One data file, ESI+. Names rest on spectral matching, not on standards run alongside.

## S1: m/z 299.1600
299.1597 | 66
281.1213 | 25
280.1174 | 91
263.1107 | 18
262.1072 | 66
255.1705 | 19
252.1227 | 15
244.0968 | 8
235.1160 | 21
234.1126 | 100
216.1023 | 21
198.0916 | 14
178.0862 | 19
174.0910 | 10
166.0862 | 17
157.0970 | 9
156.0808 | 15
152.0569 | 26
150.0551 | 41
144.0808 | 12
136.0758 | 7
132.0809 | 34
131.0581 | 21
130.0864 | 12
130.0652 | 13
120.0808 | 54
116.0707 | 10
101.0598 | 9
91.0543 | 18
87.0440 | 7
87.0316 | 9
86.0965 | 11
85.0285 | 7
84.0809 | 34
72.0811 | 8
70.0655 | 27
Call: Composition C14H23N2O5+; not identified further. Another ion of the same compound would help confirm this. Estimated probability 0.93. Eluted at 30 s.
Peak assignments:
  70.0655 C4H8N+
  72.0811 C4H10N+
  84.0809 C5H10N+
  85.0285 C4H5O2+
  86.0965 C5H12N+
  87.0440 C4H7O2+
  91.0543 C7H7+
  101.0598 C5H9O2+
  116.0707 C5H10NO2+
  120.0808 C8H10N+
  130.0652 C9H8N+
  130.0864 C6H12NO2+
  132.0809 C9H10N+
  136.0758 C8H10NO+
  144.0808 C10H10N+
  150.0551 C8H8NO2+
  156.0808 C11H10N+
  157.0970 C7H13N2O2+
  166.0862 C9H12NO2+
  174.0910 C11H12NO+
  178.0862 C10H12NO2+
  198.0916 C13H12NO+
  216.1023 C13H14NO2+ loss of CH9NO3
  234.1126 C13H16NO3+ loss of CH7NO2
  252.1227 C13H18NO4+ loss of CH5NO
  255.1705 C13H23N2O3+ loss of CO2
  299.1597 C14H23N2O5+ precursor

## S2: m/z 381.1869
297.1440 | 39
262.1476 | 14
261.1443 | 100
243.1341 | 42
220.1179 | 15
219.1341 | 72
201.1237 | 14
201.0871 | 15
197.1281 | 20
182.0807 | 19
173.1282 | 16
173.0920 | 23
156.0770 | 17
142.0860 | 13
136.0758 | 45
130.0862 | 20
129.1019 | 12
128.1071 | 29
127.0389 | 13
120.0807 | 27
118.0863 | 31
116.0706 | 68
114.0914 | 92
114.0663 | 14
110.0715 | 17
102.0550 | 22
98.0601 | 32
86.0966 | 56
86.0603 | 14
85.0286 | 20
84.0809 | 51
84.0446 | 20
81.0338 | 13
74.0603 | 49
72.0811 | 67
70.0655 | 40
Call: Likely formula C15H28N2O9 ([M+H]+, ion C15H29N2O9+). Estimated probability 0.92. Eluted at 36 s.
Peak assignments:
  70.0655 C4H8N+
  72.0811 C4H10N+
  74.0603 C3H8NO+
  81.0338 C5H5O+
  84.0446 C4H6NO+
  84.0809 C5H10N+
  85.0286 C4H5O2+
  86.0603 C4H8NO+
  86.0966 C5H12N+
  98.0601 C5H8NO+
  102.0550 C4H8NO2+
  114.0914 C6H12NO+
  116.0706 C5H10NO2+
  118.0863 C5H12NO2+
  120.0807 C8H10N+
  127.0389 C6H7O3+
  128.1071 C7H14NO+
  129.1019 C6H13N2O+
  130.0862 C6H12NO2+
  136.0758 C8H10NO+
  142.0860 C7H12NO2+
  173.0920 C7H13N2O3+
  173.1282 C8H17N2O2+
  182.0807 C9H12NO3+
  197.1281 C10H17N2O2+
  201.0871 C8H13N2O4+
  201.1237 C9H17N2O3+
  219.1341 C9H19N2O4+
  220.1179 C9H18NO5+
  243.1341 C11H19N2O4+
  261.1443 C11H21N2O5+
  297.1440 C14H21N2O5+ loss of CH8O4

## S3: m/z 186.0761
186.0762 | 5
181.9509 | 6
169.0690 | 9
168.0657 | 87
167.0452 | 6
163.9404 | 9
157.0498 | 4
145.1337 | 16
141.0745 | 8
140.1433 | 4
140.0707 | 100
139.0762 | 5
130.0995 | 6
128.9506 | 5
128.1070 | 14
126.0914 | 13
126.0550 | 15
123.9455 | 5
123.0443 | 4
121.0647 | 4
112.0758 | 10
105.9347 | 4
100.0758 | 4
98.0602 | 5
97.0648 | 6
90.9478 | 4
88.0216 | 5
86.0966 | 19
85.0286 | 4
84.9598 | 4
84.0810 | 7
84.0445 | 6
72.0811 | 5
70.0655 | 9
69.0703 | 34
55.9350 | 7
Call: Likely formula C8H11NO4 ([M+H]+, ion C8H12NO4+). Estimated probability 0.86. Eluted at 44 s.
Peak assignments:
  69.0703 C5H9+
  70.0655 C4H8N+
  72.0811 C4H10N+
  84.0445 C4H6NO+
  84.0810 C5H10N+
  85.0286 C4H5O2+
  86.0966 C5H12N+ loss of C3O4
  97.0648 C6H9O+ loss of C2H3NO3
  98.0602 C5H8NO+ loss of C3H4O3
  112.0758 C6H10NO+ loss of C2H2O3
  123.0443 C7H7O2+ loss of CH5NO2
  126.0550 C6H8NO2+ loss of C2H4O2
  140.0707 C7H10NO2+ loss of CH2O2
  168.0657 C8H10NO3+ loss of H2O
  186.0762 C8H12NO4+ precursor

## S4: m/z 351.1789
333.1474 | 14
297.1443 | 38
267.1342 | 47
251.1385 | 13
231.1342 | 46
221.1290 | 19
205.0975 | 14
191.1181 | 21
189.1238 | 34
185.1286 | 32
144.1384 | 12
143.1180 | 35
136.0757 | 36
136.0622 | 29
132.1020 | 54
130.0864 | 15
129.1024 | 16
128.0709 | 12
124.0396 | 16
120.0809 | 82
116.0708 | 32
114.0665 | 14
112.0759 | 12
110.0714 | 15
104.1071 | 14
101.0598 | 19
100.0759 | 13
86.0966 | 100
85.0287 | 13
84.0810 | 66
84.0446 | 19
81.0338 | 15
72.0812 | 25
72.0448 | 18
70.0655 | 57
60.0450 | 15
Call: Likely formula C14H26N2O8 ([M+H]+, ion C14H27N2O8+). Class: Carboxylic acids and derivatives. Estimated probability 0.93. Eluted at 46 s.
Peak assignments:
  60.0450 C2H6NO+
  70.0655 C4H8N+
  72.0448 C3H6NO+
  72.0812 C4H10N+
  81.0338 C5H5O+
  84.0446 C4H6NO+
  84.0810 C5H10N+
  85.0287 C4H5O2+
  86.0966 C5H12N+
  100.0759 C5H10NO+
  101.0598 C5H9O2+
  104.1071 C5H14NO+
  112.0759 C6H10NO+
  116.0708 C5H10NO2+
  120.0809 C8H10N+
  124.0396 C6H6NO2+
  128.0709 C6H10NO2+
  129.1024 C6H13N2O+
  130.0864 C6H12NO2+
  132.1020 C6H14NO2+
  136.0622 C7H8N2O+•
  136.0757 C8H10NO+
  143.1180 C7H15N2O+
  144.1384 C8H18NO+
  185.1286 C9H17N2O2+
  189.1238 C8H17N2O3+
  191.1181 C11H15N2O+
  205.0975 C11H13N2O2+
  221.1290 C12H17N2O2+
  231.1342 C10H19N2O4+
  251.1385 C13H19N2O3+
  267.1342 C13H19N2O4+ loss of CH8O4
  297.1443 C14H21N2O5+ loss of 3 H2O

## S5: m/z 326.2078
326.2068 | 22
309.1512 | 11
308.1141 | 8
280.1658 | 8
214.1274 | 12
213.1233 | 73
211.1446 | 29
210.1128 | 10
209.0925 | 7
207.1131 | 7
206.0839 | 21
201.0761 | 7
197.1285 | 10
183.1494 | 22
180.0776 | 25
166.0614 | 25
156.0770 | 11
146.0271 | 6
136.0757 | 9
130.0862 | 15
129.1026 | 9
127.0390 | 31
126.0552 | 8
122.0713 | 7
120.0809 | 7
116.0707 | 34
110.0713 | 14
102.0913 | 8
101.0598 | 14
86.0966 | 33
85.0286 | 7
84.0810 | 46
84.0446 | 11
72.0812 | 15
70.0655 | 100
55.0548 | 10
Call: Likely formula C16H27N3O4 ([M+H]+, ion C16H28N3O4+). Class: Polypeptides. Estimated probability 0.96. Eluted at 46 s.
Candidates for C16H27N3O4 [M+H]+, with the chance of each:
  Ile-Pro-Pro, CCC(C)C(N)C(=O)N1CCCC1C(=O)N1CCCC1C(=O)O 0.15
  Leu-Pro-Pro, CC(C)CC(N)C(=O)N1CCCC1C(=O)N1CCCC1C(=O)O 0.14
  other 0.71
Peak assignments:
  55.0548 C4H7+
  70.0655 C4H8N+
  72.0812 C4H10N+
  84.0446 C4H6NO+
  84.0810 C5H10N+
  85.0286 C4H5O2+
  86.0966 C5H12N+
  101.0598 C5H9O2+
  102.0913 C5H12NO+
  110.0713 C5H8N3+
  116.0707 C5H10NO2+
  120.0809 C8H10N+
  122.0713 C6H8N3+
  126.0552 C6H8NO2+
  127.0390 C6H7O3+
  129.1026 C6H13N2O+
  130.0862 C6H12NO2+
  136.0757 C8H10NO+
  156.0770 C6H10N3O2+
  166.0614 C7H8N3O2+
  180.0776 C8H10N3O2+
  183.1494 C10H19N2O+
  197.1285 C10H17N2O2+
  207.1131 C11H15N2O2+
  209.0925 C10H13N2O3+
  210.1128 C11H16NO3+
  211.1446 C11H19N2O2+
  213.1233 C10H17N2O3+
  280.1658 C14H22N3O3+ loss of C2H6O
  326.2068 C16H28N3O4+ precursor

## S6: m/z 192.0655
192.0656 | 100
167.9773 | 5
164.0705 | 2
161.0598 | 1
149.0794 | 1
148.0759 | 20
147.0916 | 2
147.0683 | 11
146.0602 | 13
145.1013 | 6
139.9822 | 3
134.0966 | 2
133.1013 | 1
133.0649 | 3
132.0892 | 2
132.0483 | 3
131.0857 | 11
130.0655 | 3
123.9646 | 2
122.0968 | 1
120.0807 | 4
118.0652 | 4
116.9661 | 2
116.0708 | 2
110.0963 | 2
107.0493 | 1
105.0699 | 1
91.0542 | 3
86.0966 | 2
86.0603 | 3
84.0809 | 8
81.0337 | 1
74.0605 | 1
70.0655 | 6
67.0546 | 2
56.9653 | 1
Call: Composition C10H10NO3+; not identified further. Estimated probability 1.00. Eluted at 52 s.
Peak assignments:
  67.0546 C5H7+
  81.0337 C5H5O+
  91.0542 C7H7+
  105.0699 C8H9+ loss of C2HNO3
  107.0493 C7H7O+ loss of C3H3NO2
  118.0652 C8H8N+ loss of C2H2O3
  120.0807 C8H10N+ loss of C2O3
  130.0655 C9H8N+ loss of CH2O3
  133.0649 C9H9O+ loss of CHNO2
  146.0602 C9H8NO+ loss of CH2O2
  147.0683 C9H9NO+•
  148.0759 C9H10NO+ loss of CO2
  164.0705 C9H10NO2+ loss of CO
  192.0656 C10H10NO3+ precursor

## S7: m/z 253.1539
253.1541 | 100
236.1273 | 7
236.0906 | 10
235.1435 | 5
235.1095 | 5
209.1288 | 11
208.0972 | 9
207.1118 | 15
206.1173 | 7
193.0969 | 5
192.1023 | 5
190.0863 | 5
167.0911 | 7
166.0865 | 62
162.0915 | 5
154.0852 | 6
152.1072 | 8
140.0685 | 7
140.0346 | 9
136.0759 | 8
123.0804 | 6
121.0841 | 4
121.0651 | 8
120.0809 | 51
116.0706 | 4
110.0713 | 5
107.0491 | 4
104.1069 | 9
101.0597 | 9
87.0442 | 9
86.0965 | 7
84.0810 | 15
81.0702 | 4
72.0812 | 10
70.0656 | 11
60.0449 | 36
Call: Likely formula C11H22N2O3 ([M+Na]+, ion C11H22N2NaO3+). Class: Carboxylic acids and derivatives. Estimated probability 0.91. Eluted at 53 s.
Candidates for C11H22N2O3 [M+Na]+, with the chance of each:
  ValylIsoleucine, CCC(C)C(NC(=O)C(N)C(C)C)C(=O)O 0.04
  Valylleucine, CC(C)CC(NC(=O)C(N)C(C)C)C(=O)O 0.04
  H-Ile-Val-OH, CCC(C)C(N)C(=O)NC(C(=O)O)C(C)C 0.03
  Leucylvaline, CC(C)CC(N)C(=O)NC(C(=O)O)C(C)C 0.03
  other 0.86
Peak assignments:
  60.0449 C2H6NO+
  70.0656 C4H8N+
  72.0812 C4H10N+
  81.0702 C6H9+
  84.0810 C5H10N+
  86.0965 C5H12N+
  87.0442 C4H7O2+
  101.0597 C5H9O2+
  104.1069 C5H14NO+
  107.0491 C7H7O+
  116.0706 C5H10NO2+
  120.0809 C8H10N+
  121.0651 C8H9O+
  123.0804 C8H11O+
  136.0759 C8H10NO+
  140.0685 C5H11NNaO2+
  152.1072 C9H14NO+
  162.0915 C10H12NO+ loss of CH10NNaO2
  166.0865 C9H12NO2+ loss of C2H10NNaO
  207.1118 C9H16N2NaO2+ loss of C2H6O
  236.1273 C11H19NNaO3+ loss of NH3
  253.1541 C11H22N2NaO3+ precursor

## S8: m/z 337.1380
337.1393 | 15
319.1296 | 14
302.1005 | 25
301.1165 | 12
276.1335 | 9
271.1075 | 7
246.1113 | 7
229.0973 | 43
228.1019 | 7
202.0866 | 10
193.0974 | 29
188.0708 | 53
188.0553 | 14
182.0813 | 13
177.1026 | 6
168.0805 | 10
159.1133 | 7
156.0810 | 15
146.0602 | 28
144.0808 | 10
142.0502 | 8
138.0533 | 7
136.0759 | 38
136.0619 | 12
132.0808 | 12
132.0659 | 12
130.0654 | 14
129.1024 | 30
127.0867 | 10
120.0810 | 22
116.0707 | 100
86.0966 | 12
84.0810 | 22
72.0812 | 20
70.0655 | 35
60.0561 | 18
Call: Likely formula C16H20N2O6 ([M+H]+, ion C16H21N2O6+). Class: Carboxylic acids and derivatives. Estimated probability 0.91. Eluted at 59 s.
Peak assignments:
  70.0655 C4H8N+
  72.0812 C4H10N+
  84.0810 C5H10N+
  86.0966 C5H12N+
  116.0707 C5H10NO2+
  120.0810 C8H10N+
  127.0867 C6H11N2O+
  129.1024 C6H13N2O+
  130.0654 C9H8N+
  132.0659 C5H10NO3+
  132.0808 C9H10N+
  136.0759 C8H10NO+
  142.0502 C6H8NO3+
  144.0808 C10H10N+
  146.0602 C9H8NO+
  156.0810 C11H10N+
  159.1133 C7H15N2O2+
  168.0805 C12H10N+
  177.1026 C10H13N2O+
  182.0813 C9H12NO3+
  188.0553 C7H10NO5+
  188.0708 C11H10NO2+
  193.0974 C10H13N2O2+
  202.0866 C12H12NO2+
  228.1019 C14H14NO2+
  229.0973 C13H13N2O2+
  246.1113 C14H16NO3+ loss of C2H5NO3
  271.1075 C15H15N2O3+ loss of CH6O3
  301.1165 C16H17N2O4+ loss of 2 H2O
  302.1005 C16H16NO5+ loss of H2O + NH3
  319.1296 C16H19N2O5+ loss of H2O
  337.1393 C16H21N2O6+ precursor

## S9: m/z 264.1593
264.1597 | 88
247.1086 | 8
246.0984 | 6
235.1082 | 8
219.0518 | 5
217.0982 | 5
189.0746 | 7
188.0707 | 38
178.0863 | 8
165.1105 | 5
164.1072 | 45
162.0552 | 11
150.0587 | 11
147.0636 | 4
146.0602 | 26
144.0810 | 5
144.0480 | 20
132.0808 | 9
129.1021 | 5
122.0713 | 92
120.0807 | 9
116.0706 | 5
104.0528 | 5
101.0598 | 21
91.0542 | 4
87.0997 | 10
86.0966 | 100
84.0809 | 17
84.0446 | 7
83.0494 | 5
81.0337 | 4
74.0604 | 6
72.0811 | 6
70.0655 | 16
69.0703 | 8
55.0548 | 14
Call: Composition C15H22NO3+; not identified further. Estimated probability 0.93. Eluted at 64 s.
Peak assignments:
  55.0548 C4H7+
  69.0703 C5H9+
  70.0655 C4H8N+
  72.0811 C4H10N+
  74.0604 C3H8NO+
  81.0337 C5H5O+
  83.0494 C5H7O+
  84.0446 C4H6NO+
  84.0809 C5H10N+
  86.0966 C5H12N+
  91.0542 C7H7+
  101.0598 C5H9O2+
  116.0706 C5H10NO2+
  120.0807 C8H10N+
  132.0808 C9H10N+
  144.0810 C10H10N+
  146.0602 C9H8NO+
  162.0552 C9H8NO2+
  164.1072 C10H14NO+
  178.0863 C10H12NO2+ loss of C5H10O
  264.1597 C15H22NO3+ precursor

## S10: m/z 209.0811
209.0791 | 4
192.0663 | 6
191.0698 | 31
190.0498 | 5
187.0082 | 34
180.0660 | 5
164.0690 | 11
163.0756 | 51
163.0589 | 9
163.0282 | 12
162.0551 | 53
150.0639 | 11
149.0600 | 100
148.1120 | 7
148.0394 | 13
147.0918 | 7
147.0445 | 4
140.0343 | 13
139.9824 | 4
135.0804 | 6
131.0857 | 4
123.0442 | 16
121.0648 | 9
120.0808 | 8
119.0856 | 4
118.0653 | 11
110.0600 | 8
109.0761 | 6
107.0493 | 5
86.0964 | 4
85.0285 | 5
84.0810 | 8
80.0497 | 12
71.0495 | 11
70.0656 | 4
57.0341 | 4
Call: Composition C11H13O4+; not identified further. Estimated probability 0.92. Eluted at 68 s.
Candidates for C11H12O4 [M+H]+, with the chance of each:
  5-(3,4-Dihydroxybenzyl)-4,5-dihydrofuran-2(3H)-one, O=C1CCC(Cc2ccc(O)c(O)c2)O1 0.24
  5-(3',5'-dihydroxyphenyl)-gamma-valerolactone, O=C1CCC(Cc2cc(O)cc(O)c2)O1 0.08
  other 0.68
Peak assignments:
  71.0495 C4H7O+
  85.0285 C4H5O2+
  107.0493 C7H7O+
  119.0856 C9H11+ loss of C2H2O4
  121.0648 C8H9O+ loss of C3H4O3
  123.0442 C7H7O2+ loss of C4H6O2
  131.0857 C10H11+ loss of CH2O4
  135.0804 C9H11O+ loss of C2H2O3
  147.0445 C9H7O2+ loss of C2H6O2
  149.0600 C9H9O2+ loss of C2H4O2
  163.0756 C10H11O2+ loss of CH2O2
  191.0698 C11H11O3+ loss of H2O
  209.0791 C11H13O4+ precursor

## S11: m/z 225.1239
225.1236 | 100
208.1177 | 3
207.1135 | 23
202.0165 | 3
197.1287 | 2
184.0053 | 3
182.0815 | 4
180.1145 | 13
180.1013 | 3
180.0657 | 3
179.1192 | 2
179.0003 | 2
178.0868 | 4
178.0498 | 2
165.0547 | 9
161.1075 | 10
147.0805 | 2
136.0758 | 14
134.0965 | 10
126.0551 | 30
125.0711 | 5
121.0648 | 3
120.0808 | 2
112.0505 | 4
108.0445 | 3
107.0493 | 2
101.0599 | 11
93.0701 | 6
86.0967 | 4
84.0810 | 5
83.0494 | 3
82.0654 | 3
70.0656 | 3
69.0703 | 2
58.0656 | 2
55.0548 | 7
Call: Ion formula probably C11H17N2O3+. Estimated probability 0.74. Eluted at 71 s.
Peak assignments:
  55.0548 C4H7+
  58.0656 C3H8N+
  69.0703 C5H9+
  70.0656 C4H8N+
  82.0654 C5H8N+
  83.0494 C5H7O+
  84.0810 C5H10N+
  86.0967 C5H12N+
  93.0701 C7H9+
  101.0599 C5H9O2+
  107.0493 C7H7O+
  108.0445 C6H6NO+
  120.0808 C8H10N+
  121.0648 C8H9O+
  125.0711 C6H9N2O+
  126.0551 C6H8NO2+ loss of C5H9NO
  134.0965 C9H12N+ loss of C2H5NO3
  136.0758 C8H10NO+ loss of C3H7NO2
  147.0805 C10H11O+ loss of CH6N2O2
  161.1075 C10H13N2+ loss of CH2O2 + H2O
  165.0547 C9H9O3+ loss of C2H8N2
  178.0868 C10H12NO2+ loss of CH5NO
  180.0657 C9H10NO3+ loss of C2H7N
  180.1013 C10H14NO2+ loss of CH3NO
  182.0815 C9H12NO3+ loss of C2H5N
  197.1287 C10H17N2O2+ loss of CO
  207.1135 C11H15N2O2+ loss of H2O
  225.1236 C11H17N2O3+ precursor

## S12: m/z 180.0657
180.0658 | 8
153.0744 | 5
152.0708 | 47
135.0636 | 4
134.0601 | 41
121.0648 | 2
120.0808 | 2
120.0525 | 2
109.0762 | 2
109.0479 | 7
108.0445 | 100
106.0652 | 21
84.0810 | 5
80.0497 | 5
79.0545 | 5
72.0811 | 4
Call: Composition C9H10NO3+; not identified further. Estimated probability 0.99. Eluted at 78 s.
Candidates, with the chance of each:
  2-[2-formyl-5-(hydroxymethyl)pyrrol-1-yl]propanoic acid, CC(C(=O)O)n1c(C=O)ccc1CO as [M+H-H2O]+ (in silico) 0.12
  CC1C(=O)OCc2ccc(C=O)n21 as [M+H]+ 0.08
  other 0.80
Peak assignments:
  79.0545 C6H7+
  80.0497 C5H6N+
  106.0652 C7H8N+ loss of C2H2O3
  108.0445 C6H6NO+ loss of C3H4O2
  134.0601 C8H8NO+ loss of CH2O2
  152.0708 C8H10NO2+ loss of CO
  180.0658 C9H10NO3+ precursor

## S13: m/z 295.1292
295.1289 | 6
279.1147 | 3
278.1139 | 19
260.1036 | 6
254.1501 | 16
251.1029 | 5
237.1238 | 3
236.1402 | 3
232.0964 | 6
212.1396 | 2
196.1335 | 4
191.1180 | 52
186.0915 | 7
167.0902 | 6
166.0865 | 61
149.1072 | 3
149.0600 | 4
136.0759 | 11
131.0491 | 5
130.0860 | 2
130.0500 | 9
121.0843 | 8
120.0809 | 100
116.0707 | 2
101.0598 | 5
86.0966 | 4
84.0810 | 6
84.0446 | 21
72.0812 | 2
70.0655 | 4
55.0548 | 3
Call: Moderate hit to Glutamylphenylalanine, NC(CCC(=O)NC(Cc1ccccc1)C(=O)O)C(=O)O; C14H18N2O5 as [M+H]+. The formula is firmer than the structure. Class: Carboxylic acids and derivatives. Eluted at 87 s.
Peak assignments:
  84.0446 C4H6NO+
  120.0809 C8H10N+
  130.0500 C5H8NO3+
  131.0491 C9H7O+
  149.0600 C9H9O2+
  166.0865 C9H12NO2+
  186.0915 C12H12NO+
  232.0964 C13H14NO3+ loss of CH5NO2
  295.1289 C14H19N2O5+ precursor

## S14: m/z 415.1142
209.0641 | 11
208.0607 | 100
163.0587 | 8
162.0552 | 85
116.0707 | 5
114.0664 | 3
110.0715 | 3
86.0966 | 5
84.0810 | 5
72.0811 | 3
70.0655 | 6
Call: Composition C20H19N2O8+; not identified further. Estimated probability 0.98. Eluted at 90 s.
Peak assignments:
  70.0655 C4H8N+
  84.0810 C5H10N+
  116.0707 C5H10NO2+
  162.0552 C9H8NO2+
  208.0607 C10H10NO4+

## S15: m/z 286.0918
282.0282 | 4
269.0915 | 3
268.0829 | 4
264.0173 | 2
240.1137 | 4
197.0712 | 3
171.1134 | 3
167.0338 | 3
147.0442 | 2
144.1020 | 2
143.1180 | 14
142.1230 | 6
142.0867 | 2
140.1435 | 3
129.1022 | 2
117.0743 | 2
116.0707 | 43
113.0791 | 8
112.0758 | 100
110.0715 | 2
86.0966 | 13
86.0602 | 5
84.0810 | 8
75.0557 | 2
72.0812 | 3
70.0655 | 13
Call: Level 4: C12H15NO7 | [M+H]+. Eluted at 90 s.
Peak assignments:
  70.0655 C4H8N+
  84.0810 C5H10N+
  86.0602 C4H8NO+
  86.0966 C5H12N+
  112.0758 C6H10NO+
  116.0707 C5H10NO2+

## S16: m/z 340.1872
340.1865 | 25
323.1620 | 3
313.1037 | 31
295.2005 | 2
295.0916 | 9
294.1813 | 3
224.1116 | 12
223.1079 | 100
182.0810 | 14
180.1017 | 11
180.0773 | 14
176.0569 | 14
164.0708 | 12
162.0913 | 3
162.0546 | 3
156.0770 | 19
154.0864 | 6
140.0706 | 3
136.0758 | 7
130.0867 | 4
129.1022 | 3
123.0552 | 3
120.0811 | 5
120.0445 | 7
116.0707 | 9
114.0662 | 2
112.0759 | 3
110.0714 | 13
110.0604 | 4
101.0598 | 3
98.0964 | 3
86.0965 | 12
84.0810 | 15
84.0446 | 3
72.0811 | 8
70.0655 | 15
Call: Composition C16H26N3O5+; not identified further. Estimated probability 0.99. Eluted at 98 s.
Peak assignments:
  70.0655 C4H8N+
  72.0811 C4H10N+
  84.0810 C5H10N+
  86.0965 C5H12N+
  110.0714 C5H8N3+
  116.0707 C5H10NO2+
  120.0445 C7H6NO+
  120.0811 C8H10N+
  130.0867 C6H12NO2+
  136.0758 C8H10NO+
  154.0864 C8H12NO2+
  156.0770 C6H10N3O2+
  164.0708 C9H10NO2+
  176.0569 C9H8N2O2+•
  180.0773 C8H10N3O2+
  180.1017 C10H14NO2+
  182.0810 C9H12NO3+
  223.1079 C11H15N2O3+
  340.1865 C16H26N3O5+ precursor

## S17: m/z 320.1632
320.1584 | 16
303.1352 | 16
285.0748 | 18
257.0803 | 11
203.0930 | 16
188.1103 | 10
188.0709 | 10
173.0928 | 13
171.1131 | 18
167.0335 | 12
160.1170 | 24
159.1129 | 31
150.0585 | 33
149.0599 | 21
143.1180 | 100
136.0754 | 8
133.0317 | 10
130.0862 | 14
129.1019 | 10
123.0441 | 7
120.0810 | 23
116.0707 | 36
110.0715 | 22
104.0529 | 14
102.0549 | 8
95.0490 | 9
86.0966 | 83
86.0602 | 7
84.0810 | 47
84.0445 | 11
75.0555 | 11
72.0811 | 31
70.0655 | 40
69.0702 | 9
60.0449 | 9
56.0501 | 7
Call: Likely formula C13H25N3O4S ([M+H]+, ion C13H26N3O4S+). Estimated probability 0.95. Eluted at 104 s.
Peak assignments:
  56.0501 C3H6N+
  60.0449 C2H6NO+
  69.0702 C5H9+
  70.0655 C4H8N+
  72.0811 C4H10N+
  75.0555 C2H7N2O+
  84.0445 C4H6NO+
  84.0810 C5H10N+
  86.0602 C4H8NO+
  86.0966 C5H12N+
  95.0490 C6H7O+
  102.0549 C4H8NO2+
  104.0529 C4H10NS+
  110.0715 C5H8N3+
  116.0707 C5H10NO2+
  120.0810 C8H10N+
  123.0441 C7H7O2+
  129.1019 C6H13N2O+
  130.0862 C6H12NO2+
  133.0317 C5H9O2S+
  136.0754 C8H10NO+
  143.1180 C7H15N2O+
  149.0599 C9H9O2+
  150.0585 C5H12NO2S+
  159.1129 C7H15N2O2+
  167.0335 C8H7O4+
  171.1131 C8H15N2O2+
  173.0928 C7H13N2O3+
  188.1103 C9H18NOS+

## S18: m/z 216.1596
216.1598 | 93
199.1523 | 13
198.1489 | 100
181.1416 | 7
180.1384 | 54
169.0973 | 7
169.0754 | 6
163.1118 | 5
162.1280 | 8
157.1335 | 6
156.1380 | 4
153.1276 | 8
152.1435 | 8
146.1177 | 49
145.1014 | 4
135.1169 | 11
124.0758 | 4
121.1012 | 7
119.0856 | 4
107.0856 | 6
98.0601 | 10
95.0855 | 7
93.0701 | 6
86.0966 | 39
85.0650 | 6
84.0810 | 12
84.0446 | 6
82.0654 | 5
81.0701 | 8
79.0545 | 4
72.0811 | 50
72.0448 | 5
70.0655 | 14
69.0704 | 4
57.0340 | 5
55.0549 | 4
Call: Composition C11H22NO3+; not identified further. Estimated probability 0.99. Eluted at 104 s.
Peak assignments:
  57.0340 C3H5O+
  69.0704 C5H9+
  70.0655 C4H8N+
  72.0448 C3H6NO+
  72.0811 C4H10N+
  79.0545 C6H7+
  81.0701 C6H9+
  82.0654 C5H8N+
  84.0446 C4H6NO+
  84.0810 C5H10N+
  85.0650 C5H9O+
  86.0966 C5H12N+
  93.0701 C7H9+
  95.0855 C7H11+
  98.0601 C5H8NO+
  107.0856 C8H11+
  119.0856 C9H11+ loss of C2H11NO3
  135.1169 C10H15+ loss of CH7NO3
  145.1014 C11H13+ loss of H9NO3
  146.1177 C7H16NO2+ loss of C4H6O
  152.1435 C10H18N+ loss of CH2O2 + H2O
  153.1276 C10H17O+ loss of CH5NO2
  162.1280 C11H16N+ loss of 3 H2O
  163.1118 C11H15O+ loss of 2 H2O + NH3
  180.1384 C11H18NO+ loss of 2 H2O
  198.1489 C11H20NO2+ loss of H2O
  216.1598 C11H22NO3+ precursor

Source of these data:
Organism or sample type: Mus musculus
Instrument: Q Exactive
Preparation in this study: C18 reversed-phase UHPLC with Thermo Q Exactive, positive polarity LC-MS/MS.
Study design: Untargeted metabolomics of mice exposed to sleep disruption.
Strain: C57BL/6N
Treatment: sleep disruption (group not specified)
Method: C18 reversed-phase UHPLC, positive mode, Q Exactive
Dataset: ONR MouseStudy
